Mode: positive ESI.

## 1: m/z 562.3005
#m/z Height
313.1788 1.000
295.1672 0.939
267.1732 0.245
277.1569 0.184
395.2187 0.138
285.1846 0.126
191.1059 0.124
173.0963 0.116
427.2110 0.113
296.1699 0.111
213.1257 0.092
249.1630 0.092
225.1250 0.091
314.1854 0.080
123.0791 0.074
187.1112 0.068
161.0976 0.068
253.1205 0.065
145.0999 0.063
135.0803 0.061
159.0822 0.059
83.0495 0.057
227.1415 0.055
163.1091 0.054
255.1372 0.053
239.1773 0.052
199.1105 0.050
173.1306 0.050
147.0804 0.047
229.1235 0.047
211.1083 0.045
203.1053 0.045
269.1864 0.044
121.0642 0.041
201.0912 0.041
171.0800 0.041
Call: Likely formula C30H40O9 ([M+NH4]+, ion C30H44NO9+). Class: Prenol lipids. It comes off at 6.1 min.
Peak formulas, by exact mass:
- 83.0495 C5H7O+
- 121.0642 C8H9O+
- 123.0791 C8H11O+
- 135.0803 C9H11O+
- 145.0999 C11H13+
- 147.0804 C10H11O+
- 161.0976 C11H13O+
- 171.0800 C12H11O+
- 173.0963 C12H13O+
- 173.1306 C13H17+
- 187.1112 C13H15O+
- 191.1059 C12H15O2+
- 199.1105 C14H15O+
- 201.0912 C13H13O2+
- 203.1053 C13H15O2+
- 213.1257 C15H17O+
- 225.1250 C16H17O+
- 227.1415 C16H19O+
- 229.1235 C15H17O2+
- 239.1773 C18H23+
- 249.1630 C19H21+
- 253.1205 C17H17O2+
- 255.1372 C17H19O2+
- 267.1732 C19H23O+
- 269.1864 C19H25O+
- 277.1569 C20H21O+
- 285.1846 C19H25O2+
- 295.1672 C20H23O2+
- 313.1788 C20H25O3+
- 395.2187 C25H31O4+
- 427.2110 C25H31O6+

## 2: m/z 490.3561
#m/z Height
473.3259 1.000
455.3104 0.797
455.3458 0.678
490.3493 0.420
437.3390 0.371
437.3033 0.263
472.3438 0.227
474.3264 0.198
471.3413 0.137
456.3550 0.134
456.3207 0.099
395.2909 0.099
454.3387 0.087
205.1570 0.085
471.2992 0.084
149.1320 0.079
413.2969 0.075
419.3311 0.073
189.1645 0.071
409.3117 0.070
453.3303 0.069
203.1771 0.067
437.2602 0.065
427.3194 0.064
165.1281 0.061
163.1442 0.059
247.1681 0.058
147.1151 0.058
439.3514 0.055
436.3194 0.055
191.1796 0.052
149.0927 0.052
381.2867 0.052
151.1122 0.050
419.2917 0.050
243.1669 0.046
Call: Best formula C26H49N3O4 as [M+Na]+; not identified further. It comes off at 6.1 min.
Peak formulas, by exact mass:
- 151.1122 C10H15O+
- 165.1281 C11H17O+
- 243.1669 C10H24N2NaO3+
- 413.2969 C25H42NaO3+

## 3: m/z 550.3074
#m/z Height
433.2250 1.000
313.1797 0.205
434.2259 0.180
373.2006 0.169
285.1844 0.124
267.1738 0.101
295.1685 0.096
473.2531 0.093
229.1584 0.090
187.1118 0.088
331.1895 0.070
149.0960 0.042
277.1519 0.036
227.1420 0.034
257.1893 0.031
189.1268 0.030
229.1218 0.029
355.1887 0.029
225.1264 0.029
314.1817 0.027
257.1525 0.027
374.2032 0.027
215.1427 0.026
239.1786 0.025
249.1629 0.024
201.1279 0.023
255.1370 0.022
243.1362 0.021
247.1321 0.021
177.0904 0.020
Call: Composition C29H44NO9+; not identified further. Class: Prenol lipids. It comes off at 6.0 min.
Peak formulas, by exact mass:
- 149.0960 C10H13O+
- 187.1118 C13H15O+
- 229.1584 C16H21O+
- 267.1738 C19H23O+
- 285.1844 C19H25O2+
- 295.1685 C20H23O2+
- 313.1797 C20H25O3+
- 331.1895 C20H27O4+
- 373.2006 C22H29O5+
- 473.2531 C27H37O7+

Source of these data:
Source given for the study: eudicotyledons
MS platform: Maxis II q-TOF
Preparation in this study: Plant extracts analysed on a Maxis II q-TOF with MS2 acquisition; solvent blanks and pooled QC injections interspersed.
Data set: Various plant parts
